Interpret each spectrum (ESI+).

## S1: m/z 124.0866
strong (>30%): 124.0864 [C6H10N3+ (precursor)] 83.0604 [C4H7N2+ (C2H3N lost)] 42.0334 [C2H4N+ (C4H6N2 lost)]
medium (5-30%): 66.0330 [C4H4N+ (C2H6N2 lost)]
Annotation?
The ion is C6H10N3+. (p = 1.00). Retention 995 s.

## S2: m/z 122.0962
strong (>30%): 122.0965 [C8H12N+ (precursor)] 79.0537 [C6H7+ (C2H5N lost)]
medium (5-30%): 107.0739 81.0700 [C6H9+ (C2H3N lost)] 77.0385 [C6H5+ (C2H7N lost)] 55.0542 [C4H7+ (C4H5N lost)] 53.0379 [C4H5+ (C4H7N lost)]
weak (<5%): 120.0740 106.0641 [C7H8N+ (CH4 lost)] 41.0378 [C3H5+ (C5H7N lost)]
Which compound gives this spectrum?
The ion is C8H12N+. (p = 1.00). Retention 995 s.

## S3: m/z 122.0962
strong (>30%): 107.0721 [C7H9N+•] 106.0650 [C7H8N+ (CH4 lost)] 79.0542 [C6H7+ (C2H5N lost)] 77.0388 [C6H5+ (C2H7N lost)] 65.0388 [C5H5+ (C3H7N lost)] 53.0377 [C4H5+ (C4H7N lost)]
medium (5-30%): 122.0963 [C8H12N+ (precursor)] 120.0816 92.0484 [C6H6N+ (C2H6 lost)] 91.0515 91.0406 89.0379 66.0467 64.9438 64.0288 55.0547 [C4H7+ (C4H5N lost)] 51.0227 [C4H3+ (C4H9N lost)] 41.0381 [C3H5+ (C5H7N lost)]
weak (<5%): 77.0720 67.0415
Best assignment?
The ion is C8H12N+. Likely class: Pyridines and derivatives. (p = 1.00). Retention 995 s.

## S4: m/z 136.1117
strong (>30%): 136.1122 [C9H14N+ (precursor)] 121.0873 [C8H11N+•]
medium (5-30%): 120.8979 120.0786 98.9574 94.0659 [C6H8N+ (C3H6 lost)] 79.0545 [C6H7+ (C3H7N lost)] 65.0378 [C5H5+ (C4H9N lost)]
Annotation?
The ion is C9H14N+. (p = 1.00). Retention 996 s.

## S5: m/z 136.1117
strong (>30%): 121.0903 120.0804 [C8H10N+ (CH4 lost)] 94.0631 77.0385 [C6H5+ (C3H9N lost)] 66.0456
medium (5-30%): 120.1034 106.0647 [C7H8N+ (C2H6 lost)] 79.0532 [C6H7+ (C3H7N lost)] 66.0320 42.0329 [C2H4N+ (C7H10 lost)] 41.0381 [C3H5+ (C6H9N lost)]
weak (<5%): 106.0799 94.0890
What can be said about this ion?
The ion is C9H14N+. (p = 1.00). Retention 996 s.

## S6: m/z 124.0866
strong (>30%): 124.0877 [C6H10N3+ (precursor)] 83.0604 [C4H7N2+ (C2H3N lost)] 42.0333 [C2H4N+ (C4H6N2 lost)]
Best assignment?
The ion is C6H10N3+. (p = 1.00). Retention 997 s.

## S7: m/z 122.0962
strong (>30%): 106.0639 [C7H8N+ (CH4 lost)] 79.0531 [C6H7+ (C2H5N lost)] 77.0381 [C6H5+ (C2H7N lost)] 53.0387 [C4H5+ (C4H7N lost)]
medium (5-30%): 120.0789 107.0727 [C7H9N+•] 103.0516 67.0542 [C5H7+ (C3H5N lost)] 66.0474 51.0220 [C4H3+ (C4H9N lost)] 41.0375 [C3H5+ (C5H7N lost)]
Best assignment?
The ion is C8H12N+. Likely class: Pyridines and derivatives. (p = 1.00). Retention 997 s.

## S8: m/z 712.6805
strong (>30%): 310.3098 [C20H40NO+] 60.0437 [C2H6NO+]
medium (5-30%): 694.6707 [C44H88NO4+ (H2O lost)] 676.6626 [C44H86NO3+ (2 H2O lost)] 385.3825 [C28H49+] 328.9862 328.3210 [C20H42NO2+] 298.3101 [C19H40NO+] 293.2822 [C20H37O+] 292.3022 280.3026 177.1620 135.1063 111.0784 107.0857 [C8H11+] 97.1002 [C7H13+] 95.0854 [C7H11+] 93.0675 90.0522 85.1003 [C6H13+] 71.0843 [C5H11+] 69.0688 [C5H9+]
What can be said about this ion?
The ion is C44H90NO5+. Likely class: Sphingolipids. (p = 1.00). Retention 998 s.

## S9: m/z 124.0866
strong (>30%): 124.0872 [C6H10N3+ (precursor)] 83.0604 [C4H7N2+ (C2H3N lost)] 42.0334 [C2H4N+ (C4H6N2 lost)]
medium (5-30%): 107.0594 [C6H7N2+ (NH3 lost)] 66.0328 [C4H4N+ (C2H6N2 lost)]
Best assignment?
The ion is C6H10N3+. (p = 1.00). Retention 999 s.

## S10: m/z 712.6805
strong (>30%): 712.6782 [C44H90NO5+ (precursor)] 694.6697 [C44H88NO4+ (H2O lost)]
medium (5-30%): 695.6708 676.6636 646.6519 [C43H84NO2+ (CH6O3 lost)] 384.3817 [C24H50NO2+] 328.3192 [C20H42NO2+] 310.3107 [C20H40NO+] 171.1001 [C9H15O3+]
weak (<5%): 426.3909 [C26H52NO3+] 402.8526 267.2627
What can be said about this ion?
Likely formula C44H89NO5 ([M+H]+, ion C44H90NO5+). Likely class: Sphingolipids. (p = 0.94). Retention 999 s.

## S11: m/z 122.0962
strong (>30%): 122.0959 [C8H12N+ (precursor)] 120.0818 106.0663 79.0551 77.0371 65.0386 [C5H5+ (C3H7N lost)] 53.0378 [C4H5+ (C4H7N lost)] 51.0226 [C4H3+ (C4H9N lost)] 41.0385 [C3H5+ (C5H7N lost)]
medium (5-30%): 107.0736 [C7H9N+•] 92.0505 82.0681 80.0617 80.0490 [C5H6N+ (C3H6 lost)] 79.1119 78.0354 66.0459 55.0537 [C4H7+ (C4H5N lost)] 52.0173 [C3H2N+ (C5H10 lost)] 42.0318
weak (<5%): 79.0808
Best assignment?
The ion is C8H12N+. (p = 1.00). Retention 1000 s.

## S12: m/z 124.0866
strong (>30%): 124.0861 [C6H10N3+ (precursor)] 83.0596 [C4H7N2+ (C2H3N lost)] 42.0332 [C2H4N+ (C4H6N2 lost)]
medium (5-30%): 66.0347
Best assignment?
The ion is C6H10N3+. (p = 0.98). Retention 1001 s.

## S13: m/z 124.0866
strong (>30%): 42.0331 [C2H4N+ (C4H6N2 lost)]
medium (5-30%): 80.0492 [C5H6N+ (CH4N2 lost)] 66.0331 [C4H4N+ (C2H6N2 lost)]
Annotation?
The ion is C6H10N3+. (p = 0.98). Retention 1001 s.

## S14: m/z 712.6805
strong (>30%): 712.6804 [C44H90NO5+ (precursor)] 694.6705 [C44H88NO4+ (H2O lost)]
medium (5-30%): 695.6810 676.6641 658.6453 [C44H84NO2+ (3 H2O lost)] 346.3313 [C20H44NO3+] 328.3200 [C20H42NO2+] 310.3101 [C20H40NO+] 293.2884 292.2993 [C20H38N+] 60.0437 [C2H6NO+]
What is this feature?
Likely formula C44H89NO5 ([M+H]+, ion C44H90NO5+). (p = 0.94). Retention 1001 s.

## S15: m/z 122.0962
strong (>30%): 122.0963 [C8H12N+ (precursor)] 107.0725 [C7H9N+•] 106.0653 [C7H8N+ (CH4 lost)] 79.0543 [C6H7+ (C2H5N lost)]
medium (5-30%): 81.0694 [C6H9+ (C2H3N lost)] 67.0523 66.0456 53.0376 [C4H5+ (C4H7N lost)] 41.0249
weak (<5%): 107.1290 105.0684 79.8856 79.1025 78.9554 41.0430
Which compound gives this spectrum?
The ion is C8H12N+. (p = 1.00). Retention 1002 s.

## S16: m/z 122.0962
strong (>30%): 120.0800 106.0643 [C7H8N+ (CH4 lost)] 79.0542 [C6H7+ (C2H5N lost)] 77.0388 [C6H5+ (C2H7N lost)] 66.0456 53.0384 [C4H5+ (C4H7N lost)] 51.0225 [C4H3+ (C4H9N lost)] 41.0378 [C3H5+ (C5H7N lost)]
medium (5-30%): 107.0725 [C7H9N+•] 65.0385 [C5H5+ (C3H7N lost)]
Annotation?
Likely formula C8H11N ([M+H]+, ion C8H12N+). (p = 0.99). Retention 1002 s.
Ranked candidates for C8H11N [M+H]+: 2,4,6-Trimethylpyridine, Cc1cc(C)nc(C)c1 0.28 | 2,3,6-trimethylpyridine, Cc1ccc(C)c(C)n1 0.06 | 2,3,5-Trimethylpyridine, Cc1cnc(C)c(C)c1 0.04 | not listed 0.62

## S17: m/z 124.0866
strong (>30%): 124.0869 [C6H10N3+ (precursor)] 83.0599 [C4H7N2+ (C2H3N lost)] 42.0328 [C2H4N+ (C4H6N2 lost)]
medium (5-30%): 107.0606 [C6H7N2+ (NH3 lost)]
weak (<5%): 66.0336 [C4H4N+ (C2H6N2 lost)]
Identity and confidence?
The ion is C6H10N3+. (p = 1.00). Retention 1003 s.

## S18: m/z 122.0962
strong (>30%): 122.0956 [C8H12N+ (precursor)] 79.0536 [C6H7+ (C2H5N lost)]
medium (5-30%): 107.0721 [C7H9N+•] 106.0643 [C7H8N+ (CH4 lost)] 82.0640 [C5H8N+ (C3H4 lost)]
weak (<5%): 94.0659 [C6H8N+ (C2H4 lost)]
Identity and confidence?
Likely formula C8H11N ([M+H]+, ion C8H12N+). (p = 0.92). Retention 1003 s.
Ranked candidates for C8H11N [M+H]+: 2,4,6-Trimethylpyridine, Cc1cc(C)nc(C)c1 0.48 | 2,3,6-trimethylpyridine, Cc1ccc(C)c(C)n1 0.06 | not listed 0.46

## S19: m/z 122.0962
strong (>30%): 107.0725 [C7H9N+•] 106.0643 [C7H8N+ (CH4 lost)] 79.0537 [C6H7+ (C2H5N lost)] 77.0378 [C6H5+ (C2H7N lost)] 53.0378 [C4H5+ (C4H7N lost)] 51.0224 [C4H3+ (C4H9N lost)]
medium (5-30%): 120.0816 118.0654 79.0383 78.0333 [C5H4N+ (C3H8 lost)] 41.0361
weak (<5%): 91.0406 66.0450
What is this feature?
Likely formula C8H11N ([M+H]+, ion C8H12N+). (p = 0.97). Retention 1003 s.
Ranked candidates for C8H11N [M+H]+: 2,4,6-Trimethylpyridine, Cc1cc(C)nc(C)c1 0.28 | 2,3,6-trimethylpyridine, Cc1ccc(C)c(C)n1 0.06 | 2,3,5-Trimethylpyridine, Cc1cnc(C)c(C)c1 0.04 | not listed 0.62

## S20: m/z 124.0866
strong (>30%): 42.0332 [C2H4N+ (C4H6N2 lost)]
medium (5-30%): 108.0714
weak (<5%): 42.9735
Identity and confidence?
Likely formula C6H9N3 ([M+H]+, ion C6H10N3+). (p = 0.96). Retention 1004 s.
Ranked candidates for C6H9N3 [M+H]+: benzene-1,3,5-triamine, Nc1cc(N)cc(N)c1 0.37 | benzene-1,2,4-triamine, Nc1ccc(N)c(N)c1 0.14 | 6-ethylidenepyridazin-1-amine, CC=C1C=CC=NN1N 0.06 | not listed 0.43

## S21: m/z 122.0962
strong (>30%): 106.0631 91.0411 79.0530 [C6H7+ (C2H5N lost)] 77.0378 [C6H5+ (C2H7N lost)] 53.0371
medium (5-30%): 120.0779 92.0492 [C6H6N+ (C2H6 lost)] 51.0222 [C4H3+ (C4H9N lost)] 42.0331 [C2H4N+ (C6H8 lost)]
Annotation?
The ion is C8H12N+. Likely class: Pyridines and derivatives. (p = 1.00). Retention 1005 s.

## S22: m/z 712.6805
strong (>30%): 712.6817 [C44H90NO5+ (precursor)] 694.6704 [C44H88NO4+ (H2O lost)]
medium (5-30%): 710.1975 695.5761 676.6578 [C44H86NO3+ (2 H2O lost)] 426.3904 [C26H52NO3+] 310.3409 310.3115 [C20H40NO+] 173.1316 [C13H17+] 60.0433 [C2H6NO+]
weak (<5%): 695.8862 695.8315 695.6133 691.4266 676.9733 326.7951
Identity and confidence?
Likely formula C44H89NO5 ([M+H]+, ion C44H90NO5+). (p = 0.95). Retention 1005 s.

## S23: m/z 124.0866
strong (>30%): 124.0872 [C6H10N3+ (precursor)] 83.0600 [C4H7N2+ (C2H3N lost)] 42.0333 [C2H4N+ (C4H6N2 lost)]
medium (5-30%): 107.0604 [C6H7N2+ (NH3 lost)]
Identity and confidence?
The ion is C6H10N3+. (p = 1.00). Retention 1007 s.

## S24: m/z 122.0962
strong (>30%): 122.0956 [C8H12N+ (precursor)]
medium (5-30%): 106.0648 [C7H8N+ (CH4 lost)] 79.0536 [C6H7+ (C2H5N lost)] 77.0382 [C6H5+ (C2H7N lost)] 55.0534 [C4H7+ (C4H5N lost)] 53.0383 [C4H5+ (C4H7N lost)]
weak (<5%): 107.0714 70.0622
Best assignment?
The ion is C8H12N+. (p = 1.00). Retention 1008 s.

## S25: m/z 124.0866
strong (>30%): 124.0865 [C6H10N3+ (precursor)] 83.0602 [C4H7N2+ (C2H3N lost)] 42.0333 [C2H4N+ (C4H6N2 lost)]
medium (5-30%): 79.0536 59.0596 [C2H7N2+ (C4H3N lost)]
weak (<5%): 107.0594 [C6H7N2+ (NH3 lost)] 42.9550
What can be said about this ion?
The ion is C6H10N3+. (p = 1.00). Retention 1009 s.

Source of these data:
Source: Aspergillus section Flavi
Acquired on: Agilent Quadrupole Time-of-Flight LC/MS
Study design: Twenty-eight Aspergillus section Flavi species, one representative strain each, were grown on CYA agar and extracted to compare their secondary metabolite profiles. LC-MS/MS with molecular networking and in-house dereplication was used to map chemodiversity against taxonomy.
Run details: medium: Czapek yeast agar (CYA); extract: isopropanol:ethyl acetate (1:3) with 1% formic acid; time: 7 days; material: agar culture plugs
Title: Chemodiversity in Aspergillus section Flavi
